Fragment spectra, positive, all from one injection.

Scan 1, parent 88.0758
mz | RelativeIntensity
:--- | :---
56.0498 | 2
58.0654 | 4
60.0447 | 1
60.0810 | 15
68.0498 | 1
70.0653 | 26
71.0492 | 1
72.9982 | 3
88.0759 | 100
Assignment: C4H10NO+; most likely C4H9NO as [M+H]+. No structure assigned. Retention 704 s.
Peak formulas, by exact mass: 88.0759 C4H10NO+ precursor; 71.0492 C4H7O+ loss of NH3; 70.0653 C4H8N+ loss of H2O; 60.0810 C3H10N+ loss of CO; 60.0447 C2H6NO+ loss of C2H4; 58.0654 C3H8N+ loss of CH2O; 56.0498 C3H6N+ loss of CH4O
Structure candidates for C4H9NO [M+H]+, most likely first: 2-methylazetidin-2-ol, CC1(O)CCN1, p=4%; 3-aminobut-3-en-2-ol, C=C(N)C(C)O, p=4%; 1-imino-2-methylpropan-2-ol, CC(C)(O)C=N, p=3%; other, p=89%

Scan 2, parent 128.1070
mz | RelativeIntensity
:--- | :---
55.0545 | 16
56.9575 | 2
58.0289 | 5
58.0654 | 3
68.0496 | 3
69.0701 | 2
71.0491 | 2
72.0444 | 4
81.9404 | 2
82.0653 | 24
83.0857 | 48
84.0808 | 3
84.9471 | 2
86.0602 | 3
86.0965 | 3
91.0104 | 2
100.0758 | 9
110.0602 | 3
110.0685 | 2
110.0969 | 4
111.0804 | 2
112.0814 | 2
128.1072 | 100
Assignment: Composition C7H14NO+; not identified further. Retention 705 s.
Peak formulas, by exact mass: 128.1072 C7H14NO+ precursor; 111.0804 C7H11O+ loss of NH3; 110.0969 C7H12N+ loss of H2O; 100.0758 C5H10NO+ loss of C2H4; 86.0965 C5H12N+ loss of C2H2O; 86.0602 C4H8NO+ loss of C3H6; 84.0808 C5H10N+ loss of C2H4O; 83.0857 C6H11+ loss of CH3NO; 82.0653 C5H8N+ loss of C2H6O; 72.0444 C3H6NO+ loss of C4H8; 71.0491 C4H7O+ loss of C3H7N; 69.0701 C5H9+ loss of C2H5NO; 68.0496 C4H6N+ loss of C3H8O; 58.0654 C3H8N+ loss of C4H6O; 58.0289 C2H4NO+ loss of C5H10; 55.0545 C4H7+ loss of C3H7NO
Structure candidates for C7H13NO [M+H]+, most likely first: N-Cyclohexylformamide, O=CNC1CCCCC1, p=21%; other, p=79%

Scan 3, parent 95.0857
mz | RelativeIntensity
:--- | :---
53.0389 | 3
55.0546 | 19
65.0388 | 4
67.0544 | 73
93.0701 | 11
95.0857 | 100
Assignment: Composition C7H11+; not identified further. Retention 709 s.
Peak formulas, by exact mass: 95.0857 C7H11+ precursor; 67.0544 C5H7+ loss of C2H4; 65.0388 C5H5+ loss of C2H6; 55.0546 C4H7+ loss of C3H4

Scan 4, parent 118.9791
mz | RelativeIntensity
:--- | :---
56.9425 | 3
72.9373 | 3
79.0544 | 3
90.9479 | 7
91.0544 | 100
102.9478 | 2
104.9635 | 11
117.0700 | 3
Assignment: No confident match or formula. Retention 710 s.

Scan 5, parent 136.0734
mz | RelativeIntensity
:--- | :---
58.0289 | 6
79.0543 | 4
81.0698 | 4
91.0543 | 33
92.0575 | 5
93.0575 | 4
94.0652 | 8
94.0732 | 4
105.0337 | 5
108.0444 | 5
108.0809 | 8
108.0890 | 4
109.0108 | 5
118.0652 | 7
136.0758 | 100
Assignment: Composition C8H10NO+; not identified further. Retention 711 s.
Peak formulas, by exact mass: 136.0758 C8H10NO+ precursor; 118.0652 C8H8N+ loss of H2O; 108.0809 C7H10N+ loss of CO; 108.0444 C6H6NO+ loss of C2H4; 105.0337 C7H5O+ loss of CH5N; 94.0652 C6H8N+ loss of C2H2O; 91.0543 C7H7+ loss of CH3NO; 81.0698 C6H9+ loss of C2HNO; 79.0543 C6H7+ loss of C2H3NO; 58.0289 C2H4NO+ loss of C6H6

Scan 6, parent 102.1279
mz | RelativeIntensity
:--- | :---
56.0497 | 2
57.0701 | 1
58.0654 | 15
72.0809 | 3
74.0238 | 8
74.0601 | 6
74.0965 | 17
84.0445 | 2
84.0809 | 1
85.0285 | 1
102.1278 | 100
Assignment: C6H16N+; most likely C6H15N as [M+H]+. No structure assigned. Class: Organonitrogen compounds. Retention 713 s.
Peak formulas, by exact mass: 102.1278 C6H16N+ precursor; 74.0965 C4H12N+ loss of C2H4; 72.0809 C4H10N+ loss of C2H6; 58.0654 C3H8N+ loss of C3H8; 57.0701 C4H9+ loss of C2H7N
Structure candidates for C6H15N [M+H]+, most likely first: Triethylamine, CCN(CC)CC, p=57%; hexylamine, CCCCCCN, p=4%; other, p=39%

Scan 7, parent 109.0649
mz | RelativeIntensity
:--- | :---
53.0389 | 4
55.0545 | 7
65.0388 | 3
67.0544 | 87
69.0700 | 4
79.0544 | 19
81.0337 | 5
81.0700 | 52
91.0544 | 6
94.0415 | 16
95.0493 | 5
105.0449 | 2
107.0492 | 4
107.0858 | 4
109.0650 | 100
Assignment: Composition C7H9O+; not identified further. May be an in-source fragment. Retention 713 s.
Peak formulas, by exact mass: 109.0650 C7H9O+ precursor; 95.0493 C6H7O+ loss of CH2; 94.0415 C6H6O+•; 91.0544 C7H7+ loss of H2O; 81.0700 C6H9+ loss of CO; 81.0337 C5H5O+ loss of C2H4; 79.0544 C6H7+ loss of CH2O; 67.0544 C5H7+ loss of C2H2O; 55.0545 C4H7+ loss of C3H2O; 53.0389 C4H5+ loss of C3H4O

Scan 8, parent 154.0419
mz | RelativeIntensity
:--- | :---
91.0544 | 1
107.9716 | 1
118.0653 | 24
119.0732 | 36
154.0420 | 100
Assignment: Composition C8H9ClN+; not identified further. Retention 714 s.
Peak formulas, by exact mass: 154.0420 C8H9ClN+ precursor; 119.0732 C8H9N+•; 118.0653 C8H8N+ loss of HCl
Structure candidates for C8H8ClN [M+H]+, most likely first: 5-chloro-2,3-dihydro-1H-indole, Clc1ccc2c(c1)CCN2, p=12%; 4-chloro-2,3-dihydro-1H-indole, Clc1cccc2c1CCN2, p=8%; 7-chloro-2,3-dihydro-1H-indole, Clc1cccc2c1NCC2, p=7%; 6-chloro-2,3-dihydro-1H-indole, Clc1ccc2c(c1)NCC2, p=3%; other, p=70%

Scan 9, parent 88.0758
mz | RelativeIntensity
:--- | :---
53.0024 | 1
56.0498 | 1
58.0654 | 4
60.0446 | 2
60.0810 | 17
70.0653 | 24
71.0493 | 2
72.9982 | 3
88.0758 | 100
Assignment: C4H10NO+; most likely C4H9NO as [M+H]+. No structure assigned. Retention 715 s.
Peak formulas, by exact mass: 88.0758 C4H10NO+ precursor; 71.0493 C4H7O+ loss of NH3; 70.0653 C4H8N+ loss of H2O; 60.0810 C3H10N+ loss of CO; 60.0446 C2H6NO+ loss of C2H4; 58.0654 C3H8N+ loss of CH2O; 56.0498 C3H6N+ loss of CH4O
Structure candidates for C4H9NO [M+H]+, most likely first: 2-methylazetidin-2-ol, CC1(O)CCN1, p=4%; 3-aminobut-3-en-2-ol, C=C(N)C(C)O, p=4%; 1-imino-2-methylpropan-2-ol, CC(C)(O)C=N, p=3%; other, p=89%

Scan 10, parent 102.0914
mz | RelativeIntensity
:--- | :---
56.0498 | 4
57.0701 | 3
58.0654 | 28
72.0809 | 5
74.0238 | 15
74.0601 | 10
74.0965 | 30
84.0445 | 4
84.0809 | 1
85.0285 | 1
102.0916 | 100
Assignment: Composition C5H12NO+; not identified further. Retention 717 s.
Peak formulas, by exact mass: 102.0916 C5H12NO+ precursor; 74.0965 C4H12N+ loss of CO; 74.0601 C3H8NO+ loss of C2H4; 72.0809 C4H10N+ loss of CH2O; 58.0654 C3H8N+ loss of C2H4O; 57.0701 C4H9+ loss of CH3NO; 56.0498 C3H6N+ loss of C2H6O

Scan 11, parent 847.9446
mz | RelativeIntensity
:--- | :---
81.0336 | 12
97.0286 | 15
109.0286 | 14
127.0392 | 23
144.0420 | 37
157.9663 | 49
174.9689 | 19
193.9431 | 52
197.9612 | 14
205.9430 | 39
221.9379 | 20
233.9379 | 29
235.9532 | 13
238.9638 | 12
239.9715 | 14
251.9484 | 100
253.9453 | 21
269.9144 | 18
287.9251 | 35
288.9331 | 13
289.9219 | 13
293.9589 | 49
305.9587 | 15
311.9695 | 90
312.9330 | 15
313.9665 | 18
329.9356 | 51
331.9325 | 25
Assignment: Unassigned. Retention 721 s.

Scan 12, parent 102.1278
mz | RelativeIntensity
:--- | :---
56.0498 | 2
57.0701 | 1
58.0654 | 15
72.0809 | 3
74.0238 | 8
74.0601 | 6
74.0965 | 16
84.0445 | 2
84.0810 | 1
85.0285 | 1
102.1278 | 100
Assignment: C6H16N+; most likely C6H15N as [M+H]+. No structure assigned. Class: Organonitrogen compounds. Retention 723 s.
Peak formulas, by exact mass: 102.1278 C6H16N+ precursor; 74.0965 C4H12N+ loss of C2H4; 72.0809 C4H10N+ loss of C2H6; 58.0654 C3H8N+ loss of C3H8; 57.0701 C4H9+ loss of C2H7N
Structure candidates for C6H15N [M+H]+, most likely first: Triethylamine, CCN(CC)CC, p=57%; hexylamine, CCCCCCN, p=4%; other, p=39%

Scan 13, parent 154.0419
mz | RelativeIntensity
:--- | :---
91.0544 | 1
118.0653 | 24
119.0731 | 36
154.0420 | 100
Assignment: Composition C8H9ClN+; not identified further. Retention 725 s.
Peak formulas, by exact mass: 154.0420 C8H9ClN+ precursor; 119.0731 C8H9N+•; 118.0653 C8H8N+ loss of HCl; 91.0544 C7H7+ loss of CH2ClN
Structure candidates for C8H8ClN [M+H]+, most likely first: 5-chloro-2,3-dihydro-1H-indole, Clc1ccc2c(c1)CCN2, p=12%; 4-chloro-2,3-dihydro-1H-indole, Clc1cccc2c1CCN2, p=8%; 7-chloro-2,3-dihydro-1H-indole, Clc1cccc2c1NCC2, p=7%; 6-chloro-2,3-dihydro-1H-indole, Clc1ccc2c(c1)NCC2, p=3%; other, p=70%

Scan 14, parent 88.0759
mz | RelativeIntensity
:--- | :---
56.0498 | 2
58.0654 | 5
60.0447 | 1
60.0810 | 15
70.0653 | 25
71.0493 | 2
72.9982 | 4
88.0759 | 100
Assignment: C4H10NO+; most likely C4H9NO as [M+H]+. No structure assigned. Retention 726 s.
Peak formulas, by exact mass: 88.0759 C4H10NO+ precursor; 71.0493 C4H7O+ loss of NH3; 70.0653 C4H8N+ loss of H2O; 60.0810 C3H10N+ loss of CO; 60.0447 C2H6NO+ loss of C2H4; 58.0654 C3H8N+ loss of CH2O; 56.0498 C3H6N+ loss of CH4O
Structure candidates for C4H9NO [M+H]+, most likely first: 2-methylazetidin-2-ol, CC1(O)CCN1, p=4%; 3-aminobut-3-en-2-ol, C=C(N)C(C)O, p=4%; 1-imino-2-methylpropan-2-ol, CC(C)(O)C=N, p=3%; other, p=89%

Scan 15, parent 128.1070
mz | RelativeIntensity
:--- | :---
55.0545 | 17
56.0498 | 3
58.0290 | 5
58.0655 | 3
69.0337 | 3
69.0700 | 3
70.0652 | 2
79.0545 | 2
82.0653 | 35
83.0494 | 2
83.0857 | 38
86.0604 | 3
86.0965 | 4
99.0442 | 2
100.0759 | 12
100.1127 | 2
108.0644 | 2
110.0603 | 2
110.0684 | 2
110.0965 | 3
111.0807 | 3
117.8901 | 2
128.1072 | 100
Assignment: Composition C7H14NO+; not identified further. Retention 726 s.
Peak formulas, by exact mass: 128.1072 C7H14NO+ precursor; 111.0807 C7H11O+ loss of NH3; 110.0965 C7H12N+ loss of H2O; 100.1127 C6H14N+ loss of CO; 100.0759 C5H10NO+ loss of C2H4; 86.0965 C5H12N+ loss of C2H2O; 86.0604 C4H8NO+ loss of C3H6; 83.0857 C6H11+ loss of CH3NO; 83.0494 C5H7O+ loss of C2H7N; 82.0653 C5H8N+ loss of C2H6O; 79.0545 C6H7+ loss of CH7NO; 70.0652 C4H8N+ loss of C3H6O; 69.0700 C5H9+ loss of C2H5NO; 69.0337 C4H5O+ loss of C3H9N; 58.0655 C3H8N+ loss of C4H6O; 58.0290 C2H4NO+ loss of C5H10; 56.0498 C3H6N+ loss of C4H8O; 55.0545 C4H7+ loss of C3H7NO

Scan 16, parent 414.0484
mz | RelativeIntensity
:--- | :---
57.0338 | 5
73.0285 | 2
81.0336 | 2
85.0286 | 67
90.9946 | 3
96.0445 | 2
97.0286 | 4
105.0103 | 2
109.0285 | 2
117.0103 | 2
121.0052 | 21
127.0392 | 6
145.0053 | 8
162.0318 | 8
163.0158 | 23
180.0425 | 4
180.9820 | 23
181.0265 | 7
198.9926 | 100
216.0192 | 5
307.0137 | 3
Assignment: Putatively Sucralose (C12H19Cl3O8, [M+NH4]+): O(C1OC(CO)C(Cl)C(O)C1O)C1(CCl)OC(CCl)C(O)C1O No standard was run, so an isomer is possible. Retention 727 s.
Peak formulas, by exact mass: 198.9926 C6H9Cl2O3+; 180.9820 C6H7Cl2O2+; 180.0425 C6H11ClNO3+; 163.0158 C6H8ClO3+; 162.0318 C6H9ClNO2+; 145.0053 C6H6ClO2+; 127.0392 C6H7O3+; 121.0052 C4H6ClO2+; 85.0286 C4H5O2+

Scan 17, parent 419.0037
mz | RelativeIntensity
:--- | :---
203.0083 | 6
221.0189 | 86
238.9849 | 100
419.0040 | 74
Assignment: [M+Na]+ of C12H19Cl3O8: Sucralose, OCC1OC(OC2(CCl)OC(CCl)C(O)C2O)C(O)C(O)C1Cl, or an isomer much like it. Class: Organooxygen compounds. Retention 727 s.
Peak formulas, by exact mass: 419.0040 C12H19Cl3NaO8+ precursor; 238.9849 C6H10Cl2NaO4+ loss of C6H9ClO4; 221.0189 C6H11ClNaO5+ loss of C6H8Cl2O3; 203.0083 C6H9ClNaO4+
Structure candidates for C12H19Cl3O8 [M+Na]+, most likely first: Sucralose, OCC1OC(OC2(CCl)OC(CCl)C(O)C2O)C(O)C(O)C1Cl, p=50%; other, p=50%

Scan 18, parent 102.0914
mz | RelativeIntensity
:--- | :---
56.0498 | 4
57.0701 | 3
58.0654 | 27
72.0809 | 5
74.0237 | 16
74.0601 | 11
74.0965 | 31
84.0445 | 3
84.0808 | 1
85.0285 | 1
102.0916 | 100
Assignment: Composition C5H12NO+; not identified further. Retention 728 s.
Peak formulas, by exact mass: 102.0916 C5H12NO+ precursor; 74.0965 C4H12N+ loss of CO; 74.0601 C3H8NO+ loss of C2H4; 72.0809 C4H10N+ loss of CH2O; 58.0654 C3H8N+ loss of C2H4O; 57.0701 C4H9+ loss of CH3NO; 56.0498 C3H6N+ loss of C2H6O

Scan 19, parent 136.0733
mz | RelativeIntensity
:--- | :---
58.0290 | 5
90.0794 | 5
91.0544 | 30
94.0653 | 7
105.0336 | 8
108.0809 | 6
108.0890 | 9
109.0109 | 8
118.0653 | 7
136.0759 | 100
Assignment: Composition C8H10NO+; not identified further. Retention 730 s.
Peak formulas, by exact mass: 136.0759 C8H10NO+ precursor; 118.0653 C8H8N+ loss of H2O; 108.0809 C7H10N+ loss of CO; 105.0336 C7H5O+ loss of CH5N; 94.0653 C6H8N+ loss of C2H2O; 91.0544 C7H7+ loss of CH3NO; 58.0290 C2H4NO+ loss of C6H6

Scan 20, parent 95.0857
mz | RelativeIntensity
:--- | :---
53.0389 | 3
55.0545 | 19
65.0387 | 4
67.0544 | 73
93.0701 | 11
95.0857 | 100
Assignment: Composition C7H11+; not identified further. Retention 731 s.
Peak formulas, by exact mass: 95.0857 C7H11+ precursor; 67.0544 C5H7+ loss of C2H4; 65.0387 C5H5+ loss of C2H6; 55.0545 C4H7+ loss of C3H4
Structure candidates for C7H12O [M+H-H2O]+, most likely first: 2E,4Z-Heptadien-1-ol, CCC=CC=CCO, p=11%; other, p=89%

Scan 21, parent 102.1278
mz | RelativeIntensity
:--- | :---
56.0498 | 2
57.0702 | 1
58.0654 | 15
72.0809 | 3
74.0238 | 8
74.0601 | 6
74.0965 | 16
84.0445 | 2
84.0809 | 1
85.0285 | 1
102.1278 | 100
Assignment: C6H16N+; most likely C6H15N as [M+H]+. No structure assigned. Retention 734 s.
Peak formulas, by exact mass: 102.1278 C6H16N+ precursor; 74.0965 C4H12N+ loss of C2H4; 72.0809 C4H10N+ loss of C2H6; 58.0654 C3H8N+ loss of C3H8; 57.0702 C4H9+ loss of C2H7N
Structure candidates for C6H15N [M+H]+, most likely first: Triethylamine, CCN(CC)CC, p=57%; hexylamine, CCCCCCN, p=4%; other, p=39%

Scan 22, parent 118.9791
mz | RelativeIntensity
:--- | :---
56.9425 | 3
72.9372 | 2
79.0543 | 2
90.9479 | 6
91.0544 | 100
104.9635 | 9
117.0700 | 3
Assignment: No annotation. Retention 735 s.

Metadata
Mass spectrometer: Q Exactive HF
Preparation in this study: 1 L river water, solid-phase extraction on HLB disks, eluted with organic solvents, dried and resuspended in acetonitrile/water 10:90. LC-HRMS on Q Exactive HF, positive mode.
Method: LC-HRMS Q Exactive HF, positive mode
Extract: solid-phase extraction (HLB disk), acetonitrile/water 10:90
Material: river surface water
Setting: river, Luxembourg monitoring
Study: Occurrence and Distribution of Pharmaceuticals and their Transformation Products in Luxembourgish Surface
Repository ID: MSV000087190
